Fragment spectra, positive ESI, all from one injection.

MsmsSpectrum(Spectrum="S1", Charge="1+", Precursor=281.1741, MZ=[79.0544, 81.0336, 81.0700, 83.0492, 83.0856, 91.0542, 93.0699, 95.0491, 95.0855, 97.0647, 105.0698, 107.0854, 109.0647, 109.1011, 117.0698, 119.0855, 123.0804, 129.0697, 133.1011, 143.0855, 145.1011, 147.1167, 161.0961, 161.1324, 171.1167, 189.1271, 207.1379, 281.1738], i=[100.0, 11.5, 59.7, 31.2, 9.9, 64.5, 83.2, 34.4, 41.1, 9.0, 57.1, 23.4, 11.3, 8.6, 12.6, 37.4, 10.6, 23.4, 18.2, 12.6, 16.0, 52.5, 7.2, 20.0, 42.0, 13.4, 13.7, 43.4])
Assigned ions: 147.1167 C11H15+, 105.0698 C8H9+, 93.0699 C7H9+, 91.0542 C7H7+, 81.0700 C6H9+, 79.0544 C6H7+. The ion is C16H25O4+. RT = 542 s

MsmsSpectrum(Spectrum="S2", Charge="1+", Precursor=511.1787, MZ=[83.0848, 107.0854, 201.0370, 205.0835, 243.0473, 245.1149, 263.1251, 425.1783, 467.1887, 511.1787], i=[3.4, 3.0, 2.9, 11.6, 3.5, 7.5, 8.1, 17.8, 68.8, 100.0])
Peaks explained: 467.1887 C21H32NaO10+, 425.1783 C19H30NaO9+. C22H32NaO12+; most likely C22H32O12 as [M+Na]+. No structure assigned. RT = 544 s

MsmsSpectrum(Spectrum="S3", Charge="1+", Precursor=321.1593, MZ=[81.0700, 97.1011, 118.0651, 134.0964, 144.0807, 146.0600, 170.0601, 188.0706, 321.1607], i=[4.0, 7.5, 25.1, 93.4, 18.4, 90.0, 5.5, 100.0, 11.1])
Fragments: 188.0706 C11H10NO2+, 146.0600 C9H8NO+, 134.0964 C9H12N+, 118.0651 C8H8N+. The ion is C20H21N2O2+. RT = 544 s

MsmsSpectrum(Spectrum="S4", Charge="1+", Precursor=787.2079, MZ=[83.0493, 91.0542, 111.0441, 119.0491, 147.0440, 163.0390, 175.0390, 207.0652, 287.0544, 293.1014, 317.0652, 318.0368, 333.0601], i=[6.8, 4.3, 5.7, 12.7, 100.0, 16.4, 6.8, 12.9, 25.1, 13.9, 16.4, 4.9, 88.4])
Peaks explained: 333.0601 C16H13O8+, 317.0652 C16H13O7+, 287.0544 C15H11O6+, 147.0440 C9H7O2+. C37H39O19+; most likely C37H38O19 as [M+H]+. No structure assigned. Class: Flavonoids. RT = 546 s

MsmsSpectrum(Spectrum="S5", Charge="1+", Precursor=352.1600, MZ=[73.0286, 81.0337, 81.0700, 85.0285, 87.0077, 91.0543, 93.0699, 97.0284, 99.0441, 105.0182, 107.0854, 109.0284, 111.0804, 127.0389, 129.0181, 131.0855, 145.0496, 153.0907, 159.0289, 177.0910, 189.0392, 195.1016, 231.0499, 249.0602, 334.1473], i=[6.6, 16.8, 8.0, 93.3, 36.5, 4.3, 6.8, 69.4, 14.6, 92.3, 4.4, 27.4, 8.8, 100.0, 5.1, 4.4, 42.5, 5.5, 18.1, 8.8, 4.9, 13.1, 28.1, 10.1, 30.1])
Peaks explained: 127.0389 C6H7O3+, 105.0182 C3H5O4+, 85.0285 C4H5O2+. C14H26NO9+; most likely C14H22O9 as [M+NH4]+. No structure assigned. RT = 547 s

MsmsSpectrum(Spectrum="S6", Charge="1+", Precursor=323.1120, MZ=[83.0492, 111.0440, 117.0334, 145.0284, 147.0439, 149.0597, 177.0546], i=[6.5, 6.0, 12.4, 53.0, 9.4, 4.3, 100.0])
Assigned ions: 177.0546 C10H9O3+, 147.0439 C9H7O2+, 145.0284 C9H5O2+, 117.0334 C8H5O+. The ion is C16H19O7+. RT = 548 s

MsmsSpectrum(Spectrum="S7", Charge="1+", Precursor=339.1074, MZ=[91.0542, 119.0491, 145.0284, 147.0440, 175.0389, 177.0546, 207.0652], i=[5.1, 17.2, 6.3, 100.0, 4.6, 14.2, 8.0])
Main product ions: 207.0652 C11H11O4+, 177.0546 C10H9O3+, 147.0440 C9H7O2+, 145.0284 C9H5O2+, 119.0491 C8H7O+, 91.0542 C7H7+. The ion is C16H19O8+. RT = 548 s

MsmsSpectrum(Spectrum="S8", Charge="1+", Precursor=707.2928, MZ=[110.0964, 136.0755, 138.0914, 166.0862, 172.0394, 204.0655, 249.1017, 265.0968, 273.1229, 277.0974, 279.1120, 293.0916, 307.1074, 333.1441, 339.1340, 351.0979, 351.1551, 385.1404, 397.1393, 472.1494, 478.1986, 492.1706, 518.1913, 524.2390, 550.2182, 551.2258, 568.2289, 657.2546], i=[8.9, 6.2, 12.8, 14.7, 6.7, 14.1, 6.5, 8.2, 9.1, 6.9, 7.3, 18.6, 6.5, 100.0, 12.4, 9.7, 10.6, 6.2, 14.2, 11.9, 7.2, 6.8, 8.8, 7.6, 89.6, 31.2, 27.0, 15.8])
Fragment formulas: 568.2289 C29H34N3O9+, 550.2182 C29H32N3O8+, 333.1441 C17H21N2O5+. C36H43N4O11+; most likely C36H42N4O11 as [M+H]+. No structure assigned. RT = 551 s

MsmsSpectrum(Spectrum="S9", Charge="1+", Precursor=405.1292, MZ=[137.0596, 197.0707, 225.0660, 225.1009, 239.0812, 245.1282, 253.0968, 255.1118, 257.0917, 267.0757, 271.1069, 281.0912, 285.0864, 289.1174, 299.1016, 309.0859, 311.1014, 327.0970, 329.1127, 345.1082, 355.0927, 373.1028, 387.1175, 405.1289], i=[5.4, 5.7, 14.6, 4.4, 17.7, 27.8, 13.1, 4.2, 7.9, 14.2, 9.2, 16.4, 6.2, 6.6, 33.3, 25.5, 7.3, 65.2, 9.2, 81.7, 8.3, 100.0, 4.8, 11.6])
Peaks explained: 373.1028 C18H17N2O7+, 345.1082 C17H17N2O6+, 327.0970 C17H15N2O5+. C19H21N2O8+; most likely C19H20N2O8 as [M+H]+. No structure assigned. RT = 552 s

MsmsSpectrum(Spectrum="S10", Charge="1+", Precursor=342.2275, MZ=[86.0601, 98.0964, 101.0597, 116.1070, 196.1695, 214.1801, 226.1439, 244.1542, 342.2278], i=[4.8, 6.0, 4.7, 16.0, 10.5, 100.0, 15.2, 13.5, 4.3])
Peaks explained: 244.1542 C12H22NO4+, 226.1439 C12H20NO3+, 214.1801 C12H24NO2+, 196.1695 C12H22NO+, 116.1070 C6H14NO+, 98.0964 C6H12N+. Ion formula probably C18H32NO5+. RT = 553 s

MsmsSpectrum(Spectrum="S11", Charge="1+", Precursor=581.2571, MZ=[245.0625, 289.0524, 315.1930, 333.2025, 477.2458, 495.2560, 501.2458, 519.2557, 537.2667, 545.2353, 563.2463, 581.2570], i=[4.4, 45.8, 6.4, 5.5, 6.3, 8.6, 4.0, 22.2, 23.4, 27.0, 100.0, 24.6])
Fragments: 563.2463 C27H40NaO11+, 289.0524 C9H14NaO9+. C27H42NaO12+; most likely C27H42O12 as [M+Na]+. No structure assigned. RT = 555 s

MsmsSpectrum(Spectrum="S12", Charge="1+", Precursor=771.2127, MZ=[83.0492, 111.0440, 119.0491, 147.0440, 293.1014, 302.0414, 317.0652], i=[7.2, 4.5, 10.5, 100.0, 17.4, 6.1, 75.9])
Fragments: 317.0652 C16H13O7+, 293.1014 C15H17O6+, 147.0440 C9H7O2+, 119.0491 C8H7O+. The ion is C37H39O18+. Class: Flavonoids. RT = 555 s

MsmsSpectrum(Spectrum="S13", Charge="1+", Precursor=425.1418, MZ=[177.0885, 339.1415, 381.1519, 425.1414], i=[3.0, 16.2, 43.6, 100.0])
Fragments: 381.1519 C17H26NaO8+, 339.1415 C15H24NaO7+, 177.0885 C9H14NaO2+. C18H26NaO10+; most likely C18H26O10 as [M+Na]+. No structure assigned. RT = 556 s

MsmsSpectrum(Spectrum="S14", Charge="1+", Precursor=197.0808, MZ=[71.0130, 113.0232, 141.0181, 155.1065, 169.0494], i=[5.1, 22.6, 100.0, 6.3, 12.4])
Peaks explained: 169.0494 C8H9O4+, 141.0181 C6H5O4+, 113.0232 C5H5O3+, 71.0130 C3H3O2+. C10H13O4+; most likely C10H12O4 as [M+H]+. No structure assigned. Class: Organooxygen compounds. RT = 557 s.
Ranked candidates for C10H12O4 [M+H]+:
CCOC1=CC(=O)C(OCC)=CC1=O 0.39
2,6-diethoxycyclohexa-2,5-diene-1,4-dione, CCOC1=CC(=O)C=C(OCC)C1=O 0.12
2,3-diethoxycyclohexa-2,5-diene-1,4-dione, CCOC1=C(OCC)C(=O)C=CC1=O 0.07
4,5-diethoxycyclohexa-3,5-diene-1,2-dione, CCOC1=CC(=O)C(=O)C=C1OCC 0.05
not listed 0.37

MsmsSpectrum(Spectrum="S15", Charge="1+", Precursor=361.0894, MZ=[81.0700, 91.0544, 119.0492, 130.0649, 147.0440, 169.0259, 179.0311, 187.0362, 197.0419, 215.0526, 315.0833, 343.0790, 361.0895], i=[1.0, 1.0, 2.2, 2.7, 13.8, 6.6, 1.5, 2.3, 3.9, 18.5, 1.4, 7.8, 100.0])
Losses: C9H6O2 (a coumaroyl unit) to 215.0526. Characteristic ions: 147.0440 coumaroyl acylium. Putatively 1,3,4-trihydroxy-5-[(E)-3-(4-hydroxyphenyl)prop-2-enoyl]oxycyclohexane-1-carboxylic acid (C16H18O8, [M+Na]+): C(=O)(O)C1(O)CC(O)C(O)C(OC(=O)C=Cc2ccc(O)cc2)C1. Belongs to Organic oxygen compounds / Organooxygen compounds. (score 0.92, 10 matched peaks). RT = 560 s

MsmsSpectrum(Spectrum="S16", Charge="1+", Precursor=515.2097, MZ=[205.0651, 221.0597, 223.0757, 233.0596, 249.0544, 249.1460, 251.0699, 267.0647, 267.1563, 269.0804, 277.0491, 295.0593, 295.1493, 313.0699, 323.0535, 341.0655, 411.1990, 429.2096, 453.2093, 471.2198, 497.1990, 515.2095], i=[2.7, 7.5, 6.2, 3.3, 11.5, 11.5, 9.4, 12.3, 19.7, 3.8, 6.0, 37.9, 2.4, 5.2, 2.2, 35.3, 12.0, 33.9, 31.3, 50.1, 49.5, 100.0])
Main product ions: 497.1990 C22H34NaO11+, 471.2198 C21H36NaO10+, 429.2096 C19H34NaO9+. C22H36NaO12+; most likely C22H36O12 as [M+Na]+. No structure assigned. RT = 561 s

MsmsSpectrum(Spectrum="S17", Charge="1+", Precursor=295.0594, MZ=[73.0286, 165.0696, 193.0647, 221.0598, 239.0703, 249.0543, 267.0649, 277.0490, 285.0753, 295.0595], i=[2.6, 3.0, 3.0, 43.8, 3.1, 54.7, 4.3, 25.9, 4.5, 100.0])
Fragments: 249.0543 C16H9O3+, 221.0598 C15H9O2+. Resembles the [M+H]+ spectrum of Fluostatin C (CC12OC1C(O)c1c(cc(O)c3c1C(=O)c1cccc(O)c1-3)C2=O, m/z 325.0707); the precursor differs by -CH2O. (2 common, 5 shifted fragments) That gives C17H10O5 ([M+H]+). The scaffold is a hypothesis. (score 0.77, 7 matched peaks) Co-elutes with S16, which gives this ion as a fragment: possibly formed in the source. RT = 562 s

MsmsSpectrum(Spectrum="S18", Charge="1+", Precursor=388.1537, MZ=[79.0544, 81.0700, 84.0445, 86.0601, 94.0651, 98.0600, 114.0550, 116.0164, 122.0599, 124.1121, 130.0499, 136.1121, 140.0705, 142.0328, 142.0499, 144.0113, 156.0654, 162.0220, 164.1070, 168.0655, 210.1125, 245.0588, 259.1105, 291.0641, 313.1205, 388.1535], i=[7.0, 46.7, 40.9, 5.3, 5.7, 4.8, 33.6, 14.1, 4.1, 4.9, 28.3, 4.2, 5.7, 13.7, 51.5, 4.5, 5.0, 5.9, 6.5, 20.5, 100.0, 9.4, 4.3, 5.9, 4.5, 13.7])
Fragment formulas: 210.1125 C11H16NO3+, 142.0499 C6H8NO3+, 81.0700 C6H9+. C16H26N3O6S+; most likely C16H25N3O6S as [M+H]+. No structure assigned. Class: Carboxylic acids and derivatives. RT = 566 s

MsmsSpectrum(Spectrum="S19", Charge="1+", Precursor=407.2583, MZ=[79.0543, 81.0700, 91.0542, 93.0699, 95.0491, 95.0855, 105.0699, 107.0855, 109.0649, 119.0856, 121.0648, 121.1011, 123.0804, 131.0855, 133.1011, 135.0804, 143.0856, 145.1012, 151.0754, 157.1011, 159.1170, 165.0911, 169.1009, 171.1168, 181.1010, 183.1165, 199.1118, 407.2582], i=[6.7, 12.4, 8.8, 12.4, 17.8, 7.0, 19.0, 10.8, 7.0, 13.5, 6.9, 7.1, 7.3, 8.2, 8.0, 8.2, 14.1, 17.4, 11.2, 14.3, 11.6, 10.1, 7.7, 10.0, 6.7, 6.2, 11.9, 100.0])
Main product ions: 145.1012 C11H13+, 105.0699 C8H9+, 95.0491 C6H7O+. Ion formula probably C27H35O3+. RT = 568 s

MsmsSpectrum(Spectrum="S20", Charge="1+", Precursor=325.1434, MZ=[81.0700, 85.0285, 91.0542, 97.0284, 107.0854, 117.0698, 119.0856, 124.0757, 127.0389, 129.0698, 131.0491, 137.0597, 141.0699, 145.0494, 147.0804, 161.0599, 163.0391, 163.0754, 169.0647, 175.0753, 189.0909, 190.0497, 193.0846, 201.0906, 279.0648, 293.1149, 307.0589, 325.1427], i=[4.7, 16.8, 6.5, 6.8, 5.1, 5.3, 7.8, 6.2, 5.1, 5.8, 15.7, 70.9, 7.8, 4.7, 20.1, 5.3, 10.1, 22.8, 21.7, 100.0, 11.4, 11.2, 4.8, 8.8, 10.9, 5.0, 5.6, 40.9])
Assigned ions: 175.0753 C11H11O2+, 169.0647 C12H9O+, 163.0754 C10H11O2+, 147.0804 C10H11O+, 137.0597 C8H9O2+, 85.0285 C4H5O2+. The ion is C20H21O4+. RT = 568 s.
Ranked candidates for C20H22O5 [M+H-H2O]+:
COc1cc(C=CCOCC=Cc2ccc(O)c(OC)c2)ccc1O 0.05
COc1cc(C2CCc3cc(C=CCO)cc(OC)c3O2)ccc1O 0.05
not listed 0.90

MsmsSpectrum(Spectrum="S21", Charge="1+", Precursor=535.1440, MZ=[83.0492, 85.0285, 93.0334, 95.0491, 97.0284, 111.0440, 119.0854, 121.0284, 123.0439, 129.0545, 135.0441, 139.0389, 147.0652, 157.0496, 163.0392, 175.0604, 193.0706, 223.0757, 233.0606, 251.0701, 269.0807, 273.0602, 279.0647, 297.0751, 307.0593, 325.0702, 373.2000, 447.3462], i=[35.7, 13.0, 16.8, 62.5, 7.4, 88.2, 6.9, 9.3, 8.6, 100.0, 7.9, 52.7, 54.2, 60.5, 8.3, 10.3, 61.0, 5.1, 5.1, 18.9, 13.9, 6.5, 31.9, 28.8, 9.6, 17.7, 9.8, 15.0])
Assigned ions: 193.0706 C7H13O6+, 157.0496 C7H9O4+, 147.0652 C6H11O4+, 129.0545 C6H9O3+, 111.0440 C6H7O2+, 95.0491 C6H7O+. C25H27O13+; most likely C25H26O13 as [M+H]+. No structure assigned. RT = 570 s

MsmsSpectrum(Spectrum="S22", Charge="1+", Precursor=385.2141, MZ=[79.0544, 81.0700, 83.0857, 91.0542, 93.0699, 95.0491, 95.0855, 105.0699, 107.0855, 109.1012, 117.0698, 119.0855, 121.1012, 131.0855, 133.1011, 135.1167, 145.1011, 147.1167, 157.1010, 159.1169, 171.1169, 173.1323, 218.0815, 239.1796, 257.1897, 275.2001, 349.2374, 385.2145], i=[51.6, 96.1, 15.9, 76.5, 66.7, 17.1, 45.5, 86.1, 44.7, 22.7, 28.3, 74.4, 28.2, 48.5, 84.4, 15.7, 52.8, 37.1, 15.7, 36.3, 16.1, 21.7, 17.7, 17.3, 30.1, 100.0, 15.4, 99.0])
Assigned ions: 275.2001 C18H27O2+, 133.1011 C10H13+, 105.0699 C8H9+, 81.0700 C6H9+. C22H34KO3+ fits the precursor and fragments; [M+K]+ of C22H34O3. Structure not assigned. RT = 573 s

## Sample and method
Organism or sample type: Solanum lycopersicum
Acquired on: Q Exactive
Preparation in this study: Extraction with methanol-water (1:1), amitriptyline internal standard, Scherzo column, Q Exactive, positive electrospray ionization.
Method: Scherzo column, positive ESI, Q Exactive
Extract: methanol-water (1:1)
Time: 3 days post planting
Material: Seedling
Study: Tomato Endophyte Positive Mode
